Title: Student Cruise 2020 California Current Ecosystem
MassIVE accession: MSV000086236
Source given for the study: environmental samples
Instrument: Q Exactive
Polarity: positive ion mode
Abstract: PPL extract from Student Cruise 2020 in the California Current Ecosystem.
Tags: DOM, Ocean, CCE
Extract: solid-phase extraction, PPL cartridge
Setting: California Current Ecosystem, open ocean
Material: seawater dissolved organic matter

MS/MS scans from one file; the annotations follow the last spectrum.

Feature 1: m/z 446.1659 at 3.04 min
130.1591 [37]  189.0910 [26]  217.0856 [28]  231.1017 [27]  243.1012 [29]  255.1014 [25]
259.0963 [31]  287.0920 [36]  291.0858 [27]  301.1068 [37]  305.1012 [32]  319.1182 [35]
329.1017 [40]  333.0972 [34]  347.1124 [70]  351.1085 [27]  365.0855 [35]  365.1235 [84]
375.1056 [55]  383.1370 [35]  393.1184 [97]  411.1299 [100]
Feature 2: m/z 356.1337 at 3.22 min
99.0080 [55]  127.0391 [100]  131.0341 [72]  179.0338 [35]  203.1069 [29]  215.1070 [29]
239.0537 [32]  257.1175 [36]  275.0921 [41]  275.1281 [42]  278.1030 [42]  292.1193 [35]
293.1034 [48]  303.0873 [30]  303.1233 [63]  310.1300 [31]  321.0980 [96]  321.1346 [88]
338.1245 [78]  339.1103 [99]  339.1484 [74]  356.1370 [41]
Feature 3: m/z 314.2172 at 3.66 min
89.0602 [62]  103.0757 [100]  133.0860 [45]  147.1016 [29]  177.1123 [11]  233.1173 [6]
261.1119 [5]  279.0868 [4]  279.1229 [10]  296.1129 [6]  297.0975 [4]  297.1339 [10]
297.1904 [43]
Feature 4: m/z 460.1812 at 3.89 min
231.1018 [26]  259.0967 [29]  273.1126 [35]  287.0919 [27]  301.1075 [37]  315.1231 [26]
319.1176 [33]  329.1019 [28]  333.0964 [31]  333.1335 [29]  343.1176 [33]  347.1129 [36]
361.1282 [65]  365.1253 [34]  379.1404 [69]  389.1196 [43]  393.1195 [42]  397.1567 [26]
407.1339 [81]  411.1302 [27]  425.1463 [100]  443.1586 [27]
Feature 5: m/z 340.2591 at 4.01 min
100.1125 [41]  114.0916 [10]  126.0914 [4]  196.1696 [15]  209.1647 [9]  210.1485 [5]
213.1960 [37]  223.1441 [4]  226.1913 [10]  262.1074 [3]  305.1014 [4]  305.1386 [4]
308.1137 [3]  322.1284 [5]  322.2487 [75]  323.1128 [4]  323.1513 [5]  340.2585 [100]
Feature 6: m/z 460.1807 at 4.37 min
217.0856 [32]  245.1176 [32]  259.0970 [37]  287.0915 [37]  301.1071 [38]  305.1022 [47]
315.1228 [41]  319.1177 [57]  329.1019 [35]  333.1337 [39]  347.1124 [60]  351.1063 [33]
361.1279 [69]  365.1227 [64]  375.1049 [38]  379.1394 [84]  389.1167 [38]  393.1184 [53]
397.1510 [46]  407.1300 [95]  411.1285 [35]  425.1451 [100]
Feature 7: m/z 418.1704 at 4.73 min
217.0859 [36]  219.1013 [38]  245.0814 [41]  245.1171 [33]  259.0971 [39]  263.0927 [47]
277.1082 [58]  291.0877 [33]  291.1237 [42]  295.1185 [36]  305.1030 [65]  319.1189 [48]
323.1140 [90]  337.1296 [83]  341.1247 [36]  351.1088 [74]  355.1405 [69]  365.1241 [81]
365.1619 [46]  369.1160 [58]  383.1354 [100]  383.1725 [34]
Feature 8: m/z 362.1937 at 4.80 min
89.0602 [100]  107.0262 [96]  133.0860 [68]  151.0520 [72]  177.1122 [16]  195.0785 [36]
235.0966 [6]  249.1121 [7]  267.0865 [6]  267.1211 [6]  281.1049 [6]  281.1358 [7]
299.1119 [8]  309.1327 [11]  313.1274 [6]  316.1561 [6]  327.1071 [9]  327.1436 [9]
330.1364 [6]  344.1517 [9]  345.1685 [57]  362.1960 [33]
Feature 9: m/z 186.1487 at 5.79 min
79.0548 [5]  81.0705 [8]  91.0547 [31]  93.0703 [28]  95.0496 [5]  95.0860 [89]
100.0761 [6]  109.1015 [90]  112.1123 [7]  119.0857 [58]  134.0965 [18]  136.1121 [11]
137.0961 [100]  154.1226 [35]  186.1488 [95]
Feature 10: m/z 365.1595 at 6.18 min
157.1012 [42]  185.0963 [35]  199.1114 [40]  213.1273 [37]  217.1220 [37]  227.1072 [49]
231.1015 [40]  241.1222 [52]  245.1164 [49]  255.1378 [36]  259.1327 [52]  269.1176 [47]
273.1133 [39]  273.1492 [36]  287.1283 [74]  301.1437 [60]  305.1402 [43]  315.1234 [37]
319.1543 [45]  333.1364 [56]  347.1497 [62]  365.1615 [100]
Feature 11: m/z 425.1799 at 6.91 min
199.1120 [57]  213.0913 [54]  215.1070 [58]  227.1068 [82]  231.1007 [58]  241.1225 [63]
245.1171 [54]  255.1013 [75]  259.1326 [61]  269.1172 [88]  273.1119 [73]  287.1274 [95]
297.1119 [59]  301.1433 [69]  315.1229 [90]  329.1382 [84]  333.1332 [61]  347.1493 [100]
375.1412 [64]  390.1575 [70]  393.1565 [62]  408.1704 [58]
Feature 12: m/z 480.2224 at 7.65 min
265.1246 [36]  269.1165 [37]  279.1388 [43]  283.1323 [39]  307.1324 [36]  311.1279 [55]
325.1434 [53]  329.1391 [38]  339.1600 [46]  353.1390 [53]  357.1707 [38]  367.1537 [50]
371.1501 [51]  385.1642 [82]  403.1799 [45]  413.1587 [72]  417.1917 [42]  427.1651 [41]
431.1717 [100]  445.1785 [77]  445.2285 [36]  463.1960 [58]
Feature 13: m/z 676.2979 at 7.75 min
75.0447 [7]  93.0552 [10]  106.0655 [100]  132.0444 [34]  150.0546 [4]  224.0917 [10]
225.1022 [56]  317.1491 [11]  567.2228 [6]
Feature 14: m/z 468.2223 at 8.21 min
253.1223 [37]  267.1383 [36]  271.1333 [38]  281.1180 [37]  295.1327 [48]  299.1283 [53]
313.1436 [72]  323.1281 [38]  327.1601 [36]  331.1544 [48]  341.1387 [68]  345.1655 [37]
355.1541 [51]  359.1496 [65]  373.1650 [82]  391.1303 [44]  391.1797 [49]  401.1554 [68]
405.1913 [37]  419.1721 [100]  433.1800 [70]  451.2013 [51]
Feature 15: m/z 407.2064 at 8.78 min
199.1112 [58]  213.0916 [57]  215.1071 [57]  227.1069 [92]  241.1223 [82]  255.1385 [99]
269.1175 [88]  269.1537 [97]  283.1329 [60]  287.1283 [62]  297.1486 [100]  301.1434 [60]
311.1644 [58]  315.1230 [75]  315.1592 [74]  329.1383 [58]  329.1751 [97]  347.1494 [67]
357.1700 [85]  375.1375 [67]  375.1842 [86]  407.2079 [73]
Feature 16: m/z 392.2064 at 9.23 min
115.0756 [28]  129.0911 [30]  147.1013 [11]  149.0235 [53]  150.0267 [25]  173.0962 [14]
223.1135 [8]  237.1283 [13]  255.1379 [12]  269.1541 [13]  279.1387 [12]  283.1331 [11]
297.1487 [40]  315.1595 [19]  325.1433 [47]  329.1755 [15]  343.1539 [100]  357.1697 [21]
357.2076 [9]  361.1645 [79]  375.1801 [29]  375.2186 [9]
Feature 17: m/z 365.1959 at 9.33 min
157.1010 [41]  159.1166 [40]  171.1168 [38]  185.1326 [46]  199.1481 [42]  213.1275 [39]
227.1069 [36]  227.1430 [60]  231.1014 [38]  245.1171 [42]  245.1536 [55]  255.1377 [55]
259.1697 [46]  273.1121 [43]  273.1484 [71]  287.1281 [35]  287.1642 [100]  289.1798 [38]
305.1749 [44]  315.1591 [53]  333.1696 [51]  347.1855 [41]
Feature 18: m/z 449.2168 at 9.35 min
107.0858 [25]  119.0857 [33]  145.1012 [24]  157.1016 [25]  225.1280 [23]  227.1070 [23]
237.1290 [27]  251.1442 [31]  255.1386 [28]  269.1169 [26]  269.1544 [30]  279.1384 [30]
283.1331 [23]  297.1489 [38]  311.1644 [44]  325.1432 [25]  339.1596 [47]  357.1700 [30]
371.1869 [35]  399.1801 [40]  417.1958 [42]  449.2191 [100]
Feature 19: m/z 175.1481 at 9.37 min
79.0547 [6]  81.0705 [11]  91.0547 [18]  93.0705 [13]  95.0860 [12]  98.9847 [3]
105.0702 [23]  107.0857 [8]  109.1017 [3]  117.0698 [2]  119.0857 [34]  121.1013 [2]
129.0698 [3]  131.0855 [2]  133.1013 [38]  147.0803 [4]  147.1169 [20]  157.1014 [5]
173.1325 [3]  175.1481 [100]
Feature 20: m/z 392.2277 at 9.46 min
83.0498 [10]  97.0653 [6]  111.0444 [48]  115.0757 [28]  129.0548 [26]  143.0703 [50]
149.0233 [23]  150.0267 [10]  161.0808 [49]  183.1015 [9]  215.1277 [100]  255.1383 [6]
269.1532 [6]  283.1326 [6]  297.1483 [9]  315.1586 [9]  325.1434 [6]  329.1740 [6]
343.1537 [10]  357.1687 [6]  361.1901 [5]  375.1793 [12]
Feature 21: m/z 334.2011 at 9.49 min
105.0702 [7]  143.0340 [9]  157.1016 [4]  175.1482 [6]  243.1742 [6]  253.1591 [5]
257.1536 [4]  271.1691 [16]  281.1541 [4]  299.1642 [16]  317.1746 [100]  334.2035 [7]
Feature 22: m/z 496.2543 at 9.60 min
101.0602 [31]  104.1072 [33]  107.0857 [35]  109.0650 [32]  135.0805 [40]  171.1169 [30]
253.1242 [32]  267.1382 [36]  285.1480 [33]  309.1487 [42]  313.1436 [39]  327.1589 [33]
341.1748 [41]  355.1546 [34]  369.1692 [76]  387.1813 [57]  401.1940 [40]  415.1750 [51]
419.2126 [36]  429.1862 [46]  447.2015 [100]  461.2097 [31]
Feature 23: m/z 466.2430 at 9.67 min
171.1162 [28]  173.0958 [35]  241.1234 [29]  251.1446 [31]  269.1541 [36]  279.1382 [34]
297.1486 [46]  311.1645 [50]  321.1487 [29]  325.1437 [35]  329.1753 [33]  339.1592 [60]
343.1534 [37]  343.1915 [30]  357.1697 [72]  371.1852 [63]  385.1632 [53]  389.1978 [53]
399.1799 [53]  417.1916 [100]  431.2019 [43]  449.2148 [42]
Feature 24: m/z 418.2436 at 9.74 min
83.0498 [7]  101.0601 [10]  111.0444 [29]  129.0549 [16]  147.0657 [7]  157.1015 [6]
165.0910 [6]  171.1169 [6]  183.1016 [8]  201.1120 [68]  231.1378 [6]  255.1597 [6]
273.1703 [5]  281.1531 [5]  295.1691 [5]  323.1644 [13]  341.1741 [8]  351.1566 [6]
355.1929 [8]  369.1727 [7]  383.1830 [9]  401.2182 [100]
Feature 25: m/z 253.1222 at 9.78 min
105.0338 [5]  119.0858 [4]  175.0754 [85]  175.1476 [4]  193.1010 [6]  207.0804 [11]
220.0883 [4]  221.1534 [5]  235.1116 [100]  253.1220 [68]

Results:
1 (446.1659): Ion formula C19H28NO11+; adduct and structure open.
Peak assignments: 411.1299 C19H23O10+ loss of H2O + NH3; 393.1184 C19H21O9+ loss of 2 H2O + NH3; 365.1235 C18H21O8+ loss of CH7NO3; 351.1085 C17H19O8+ loss of C2H9NO3; 347.1124 C18H19O7+ loss of CH9NO4; 333.0972 C17H17O7+; 329.1017 C18H17O6+; 319.1182 C17H19O6+; 301.1068 C17H17O5+; 287.0920 C16H15O5+; 255.1014 C16H15O3+; 231.1017 C14H15O3+; 217.0856 C13H13O3+; 189.0910 C12H13O2+
2 (356.1337): Ion formula C16H22NO8+; adduct and structure open.
Peak assignments: 356.1370 C16H22NO8+ precursor; 338.1245 C16H20NO7+ loss of H2O; 321.0980 C16H17O7+ loss of H2O + NH3; 310.1300 C15H20NO6+ loss of CH2O2; 303.0873 C16H15O6+ loss of 2 H2O + NH3; 293.1034 C15H17O6+ loss of CH5NO2; 292.1193 C15H18NO5+ loss of CH2O2 + H2O; 278.1030 C14H16NO5+ loss of C2H6O3; 275.0921 C15H15O5+ loss of CH7NO3; 215.1070 C14H15O2+; 203.1069 C13H15O2+; 179.0338 C9H7O4+; 131.0341 C5H7O4+; 127.0391 C6H7O3+; 99.0080 C4H3O3+
3 (314.2172): C13H32NO7+; most likely C13H28O7 as [M+NH4]+. No structure assigned.
Structure candidates for C13H28O7 [M+NH4]+, most likely first: hexaethylene glycol monomethyl ether, COCCOCCOCCOCCOCCOCCO: 46%; other: 54%
Peak assignments: 147.1016 C7H15O3+; 133.0860 C6H13O3+; 103.0757 C5H11O2+; 89.0602 C4H9O2+
4 (460.1812): C20H30NO11+; most likely C20H26O11 as [M+NH4]+. No structure assigned.
Peak assignments: 425.1463 C20H25O10+ loss of H2O + NH3; 411.1302 C19H23O10+ loss of CH7NO; 407.1339 C20H23O9+ loss of 2 H2O + NH3; 393.1195 C19H21O9+ loss of CH9NO2; 379.1404 C19H23O8+ loss of CH7NO3; 365.1253 C18H21O8+ loss of C2H9NO3; 361.1282 C19H21O7+ loss of CH9NO4; 347.1129 C18H19O7+; 343.1176 C19H19O6+; 333.1335 C18H21O6+; 329.1019 C18H17O6+; 319.1176 C17H19O6+; 315.1231 C18H19O5+; 301.1075 C17H17O5+; 231.1018 C14H15O3+
5 (340.2591): C18H34N3O3+; most likely C18H33N3O3 as [M+H]+. No structure assigned.
Structure candidates for C18H33N3O3 [M+H]+, most likely first: O=C1CCCCCNC(=O)CCCCC(=O)NCCCCCCN1 (in silico): 17%; O=C1CCCCCNC(=O)CCCCCNC(=O)CCCCCN1: 12%; other: 71%
Peak assignments: 340.2585 C18H34N3O3+ precursor; 322.2487 C18H32N3O2+ loss of H2O; 226.1913 C12H24N3O+; 223.1441 C12H19N2O2+; 213.1960 C12H25N2O+; 210.1485 C12H20NO2+; 209.1647 C12H21N2O+; 196.1696 C12H22NO+; 126.0914 C7H12NO+; 114.0916 C6H12NO+; 100.1125 C6H14N+
6 (460.1807): Ion formula C20H30NO11+; adduct and structure open.
Peak assignments: 425.1451 C20H25O10+ loss of H2O + NH3; 411.1285 C19H23O10+ loss of CH7NO; 397.1510 C19H25O9+ loss of CH5NO2; 393.1184 C19H21O9+ loss of CH9NO2; 379.1394 C19H23O8+ loss of CH7NO3; 361.1279 C19H21O7+ loss of CH9NO4; 347.1124 C18H19O7+; 333.1337 C18H21O6+; 329.1019 C18H17O6+; 319.1177 C17H19O6+; 315.1228 C18H19O5+; 301.1071 C17H17O5+; 245.1176 C15H17O3+; 217.0856 C13H13O3+
7 (418.1704): C18H28NO10+; most likely C18H24O10 as [M+NH4]+. No structure assigned.
Peak assignments: 383.1354 C18H23O9+ loss of H2O + NH3; 365.1241 C18H21O8+ loss of 2 H2O + NH3; 355.1405 C17H23O8+ loss of CH5NO2; 351.1088 C17H19O8+ loss of CH9NO2; 341.1247 C16H21O8+ loss of C2H7NO2; 337.1296 C17H21O7+ loss of CH7NO3; 323.1140 C16H19O7+ loss of C2H9NO3; 319.1189 C17H19O6+ loss of CH9NO4; 305.1030 C16H17O6+; 295.1185 C15H19O6+; 291.1237 C16H19O5+; 291.0877 C15H15O6+; 277.1082 C15H17O5+; 259.0971 C15H15O4+; 245.1171 C15H17O3+; 219.1013 C13H15O3+; 217.0859 C13H13O3+
8 (362.1937): C14H33ClNO7+; most likely C14H29ClO7 as [M+NH4]+. No structure assigned.
Structure candidates for C14H29ClO7 [M+NH4]+, most likely first: OCCOCCOCCOCCOCCOCCOCCCl: 43%; other: 57%
Peak assignments: 362.1960 C14H33ClNO7+ precursor; 345.1685 C14H30ClO7+ loss of NH3; 195.0785 C8H16ClO3+; 177.1122 C8H17O4+; 151.0520 C6H12ClO2+; 133.0860 C6H13O3+; 107.0262 C4H8ClO+; 89.0602 C4H9O2+
9 (186.1487): Ion formula C10H20NO2+; adduct and structure open.
Peak assignments: 186.1488 C10H20NO2+ precursor; 154.1226 C9H16NO+ loss of CH4O; 137.0961 C9H13O+ loss of CH7NO; 136.1121 C9H14N+ loss of CH6O2; 134.0965 C9H12N+ loss of CH8O2; 119.0857 C9H11+ loss of CH9NO2; 112.1123 C7H14N+ loss of C3H6O2; 109.1015 C8H13+ loss of C2H7NO2; 100.0761 C5H10NO+ loss of C5H10O; 95.0860 C7H11+ loss of C3H9NO2; 95.0496 C6H7O+ loss of C4H13NO; 93.0703 C7H9+ loss of C3H11NO2; 91.0547 C7H7+ loss of C3H13NO2; 81.0705 C6H9+; 79.0548 C6H7+
10 (365.1595): Ion formula C19H25O7+; adduct and structure open.
Peak assignments: 365.1615 C19H25O7+ precursor; 347.1497 C19H23O6+ loss of H2O; 319.1543 C18H23O5+ loss of CH2O2; 315.1234 C18H19O5+ loss of CH6O2; 305.1402 C17H21O5+ loss of C2H4O2; 301.1437 C18H21O4+ loss of CH2O2 + H2O; 287.1283 C17H19O4+ loss of C2H6O3; 273.1492 C17H21O3+ loss of C2H4O4; 273.1133 C16H17O4+ loss of C3H8O3; 269.1176 C17H17O3+ loss of C2H8O4; 259.1327 C16H19O3+; 255.1378 C17H19O2+; 241.1222 C16H17O2+; 231.1015 C14H15O3+; 227.1072 C15H15O2+; 217.1220 C14H17O2+; 213.1273 C15H17O+; 199.1114 C14H15O+; 185.0963 C13H13O+; 157.1012 C12H13+
11 (425.1799): Ion formula C21H29O9+; adduct and structure open.
Peak assignments: 393.1565 C20H25O8+ loss of CH4O; 347.1493 C19H23O6+ loss of C2H6O3; 333.1332 C18H21O6+ loss of C3H8O3; 329.1382 C19H21O5+ loss of C2H8O4; 315.1229 C18H19O5+; 301.1433 C18H21O4+; 297.1119 C18H17O4+; 273.1119 C16H17O4+; 245.1171 C15H17O3+; 241.1225 C16H17O2+; 227.1068 C15H15O2+; 215.1070 C14H15O2+; 213.0913 C14H13O2+; 199.1120 C14H15O+
12 (480.2224): C24H34NO9+; most likely C24H30O9 as [M+NH4]+. No structure assigned.
Peak assignments: 463.1960 C24H31O9+ loss of NH3; 431.1717 C23H27O8+ loss of CH7NO; 417.1917 C23H29O7+ loss of CH5NO2; 385.1642 C22H25O6+ loss of C2H9NO3; 371.1501 C21H23O6+; 367.1537 C22H23O5+; 357.1707 C21H25O5+; 353.1390 C21H21O5+; 339.1600 C21H23O4+; 329.1391 C19H21O5+
13 (676.2979): C35H42N5O9+; most likely C35H38N4O9 as [M+NH4]+. No structure assigned. Likely class: Benzene and substituted derivatives.
Structure candidates for C35H38N4O9 [M+NH4]+, most likely first: O=C(Nc1ccc(Cc2ccc(NC(=O)OCC(O)CO)cc2)cc1)Nc1ccc(Cc2ccc(NC(=O)OCC(O)CO)cc2)cc1 (in silico): 20%; other: 80%
Peak assignments: 317.1491 C15H19N5O3+•; 225.1022 C14H13N2O+; 224.0917 C11H14NO4+; 150.0546 C8H8NO2+; 132.0444 C8H6NO+; 106.0655 C7H8N+; 93.0552 C3H9O3+; 75.0447 C3H7O2+
14 (468.2223): C23H34NO9+; most likely C23H30O9 as [M+NH4]+. No structure assigned.
Peak assignments: 419.1721 C22H27O8+ loss of CH7NO; 405.1913 C22H29O7+ loss of CH5NO2; 373.1650 C21H25O6+ loss of C2H9NO3; 359.1496 C20H23O6+; 355.1541 C21H23O5+; 341.1387 C20H21O5+; 331.1544 C19H23O5+; 327.1601 C20H23O4+; 323.1281 C20H19O4+; 271.1333 C17H19O3+; 253.1223 C17H17O2+
15 (407.2064): C22H31O7+; most likely C22H30O7 as [M+H]+. No structure assigned.
Peak assignments: 407.2079 C22H31O7+ precursor; 357.1700 C21H25O5+ loss of CH6O2; 347.1494 C19H23O6+ loss of C3H8O; 329.1751 C20H25O4+ loss of C2H6O3; 329.1383 C19H21O5+ loss of C3H10O2; 315.1592 C19H23O4+ loss of C3H8O3; 311.1644 C20H23O3+ loss of C2H8O4; 301.1434 C18H21O4+; 297.1486 C19H21O3+; 287.1283 C17H19O4+; 269.1537 C18H21O2+; 255.1385 C17H19O2+; 241.1223 C16H17O2+; 227.1069 C15H15O2+; 215.1071 C14H15O2+; 213.0916 C14H13O2+
16 (392.2064): C21H30NO6+; most likely C21H26O6 as [M+NH4]+. No structure assigned.
Peak assignments: 375.1801 C21H27O6+ loss of NH3; 361.1645 C20H25O6+ loss of CH5N; 357.1697 C21H25O5+ loss of H2O + NH3; 343.1539 C20H23O5+ loss of CH7NO; 329.1755 C20H25O4+ loss of CH5NO2; 325.1433 C20H21O4+ loss of CH9NO2; 315.1595 C19H23O4+ loss of C2H7NO2; 297.1487 C19H21O3+ loss of C2H9NO3; 283.1331 C18H19O3+; 279.1387 C19H19O2+; 269.1541 C18H21O2+; 255.1379 C17H19O2+; 173.0962 C12H13O+; 149.0235 C8H5O3+; 147.1013 C7H15O3+; 129.0911 C7H13O2+; 115.0756 C6H11O2+
17 (365.1959): C20H29O6+; most likely C20H28O6 as [M+H]+. No structure assigned.
Peak assignments: 347.1855 C20H27O5+ loss of H2O; 333.1696 C19H25O5+ loss of CH4O; 315.1591 C19H23O4+ loss of CH6O2; 305.1749 C18H25O4+ loss of C2H4O2; 289.1798 C18H25O3+ loss of C2H4O3; 287.1642 C18H23O3+ loss of C2H6O3; 287.1281 C17H19O4+ loss of C3H10O2; 273.1484 C17H21O3+ loss of C3H8O3; 259.1697 C17H23O2+; 255.1377 C17H19O2+; 245.1536 C16H21O2+; 245.1171 C15H17O3+; 231.1014 C14H15O3+; 227.1430 C16H19O+; 213.1275 C15H17O+; 199.1481 C15H19+; 185.1326 C14H17+; 171.1168 C13H15+; 159.1166 C12H15+; 157.1010 C12H13+
18 (449.2168): Ion formula C24H33O8+; adduct and structure open.
Peak assignments: 449.2191 C24H33O8+ precursor; 399.1801 C23H27O6+ loss of CH6O2; 371.1869 C22H27O5+ loss of C2H6O3; 357.1700 C21H25O5+ loss of C3H8O3; 339.1596 C21H23O4+; 311.1644 C20H23O3+; 297.1489 C19H21O3+; 283.1331 C18H19O3+; 269.1544 C18H21O2+; 255.1386 C17H19O2+; 251.1442 C18H19O+; 237.1290 C17H17O+; 227.1070 C15H15O2+; 225.1280 C16H17O+; 157.1016 C12H13+; 145.1012 C11H13+; 119.0857 C9H11+; 107.0858 C8H11+
19 (175.1481): Ion formula C13H19+; adduct and structure open. Possibly formed in the source.
Peak assignments: 175.1481 C13H19+ precursor; 147.1169 C11H15+ loss of C2H4; 133.1013 C10H13+ loss of C3H6; 131.0855 C10H11+ loss of C3H8; 121.1013 C9H13+ loss of C4H6; 119.0857 C9H11+ loss of C4H8; 117.0698 C9H9+ loss of C4H10; 109.1017 C8H13+ loss of C5H6; 107.0857 C8H11+ loss of C5H8; 105.0702 C8H9+ loss of C5H10; 95.0860 C7H11+ loss of C6H8; 93.0705 C7H9+ loss of C6H10; 91.0547 C7H7+ loss of C6H12; 81.0705 C6H9+ loss of C7H10; 79.0547 C6H7+ loss of C7H12
20 (392.2277): C18H34NO8+; most likely C18H30O8 as [M+NH4]+. No structure assigned.
Peak assignments: 215.1277 C11H19O4+; 183.1015 C10H15O3+; 161.0808 C7H13O4+; 149.0233 C8H5O3+; 143.0703 C7H11O3+; 129.0548 C6H9O3+; 115.0757 C6H11O2+; 111.0444 C6H7O2+; 97.0653 C6H9O+; 83.0498 C5H7O+
21 (334.2011): C19H28NO4+; most likely C19H24O4 as [M+NH4]+. No structure assigned.
Peak assignments: 334.2035 C19H28NO4+ precursor; 317.1746 C19H25O4+ loss of NH3; 299.1642 C19H23O3+ loss of H2O + NH3; 281.1541 C19H21O2+ loss of 2 H2O + NH3; 271.1691 C18H23O2+ loss of CH5NO2; 257.1536 C17H21O2+ loss of C2H7NO2; 253.1591 C18H21O+ loss of CH7NO3; 243.1742 C17H23O+ loss of C2H5NO3; 175.1482 C13H19+; 157.1016 C12H13+; 143.0340 C6H7O4+; 105.0702 C8H9+
22 (496.2543): Ion formula C25H38NO9+; adduct and structure open.
Peak assignments: 447.2015 C24H31O8+ loss of CH7NO; 415.1750 C23H27O7+ loss of C2H11NO2; 387.1813 C22H27O6+; 267.1382 C18H19O2+; 171.1169 C13H15+; 135.0805 C9H11O+; 109.0650 C7H9O+; 107.0857 C8H11+; 101.0602 C5H9O2+
23 (466.2430): C24H36NO8+; most likely C24H32O8 as [M+NH4]+. No structure assigned.
Peak assignments: 417.1916 C23H29O7+ loss of CH7NO; 399.1799 C23H27O6+ loss of CH9NO2; 389.1978 C22H29O6+ loss of C2H7NO2; 371.1852 C22H27O5+ loss of C2H9NO3; 357.1697 C21H25O5+; 343.1915 C21H27O4+; 339.1592 C21H23O4+; 329.1753 C20H25O4+; 321.1487 C21H21O3+; 269.1541 C18H21O2+; 251.1446 C18H19O+; 241.1234 C16H17O2+; 173.0958 C12H13O+
24 (418.2436): Ion formula C20H36NO8+; adduct and structure open.
Peak assignments: 401.2182 C20H33O8+ loss of NH3; 273.1703 C14H25O5+; 255.1597 C14H23O4+; 201.1120 C10H17O4+; 183.1016 C10H15O3+; 171.1169 C13H15+; 165.0910 C10H13O2+; 157.1015 C12H13+; 147.0657 C6H11O4+; 129.0549 C6H9O3+; 111.0444 C6H7O2+; 101.0601 C5H9O2+; 83.0498 C5H7O+
25 (253.1222): Ion formula C17H17O2+; adduct and structure open.
Peak assignments: 253.1220 C17H17O2+ precursor; 235.1116 C17H15O+ loss of H2O; 207.0804 C15H11O+ loss of C2H6O; 193.1010 C15H13+ loss of C2H4O2; 175.0754 C11H11O2+ loss of C6H6; 119.0858 C9H11+; 105.0338 C7H5O+
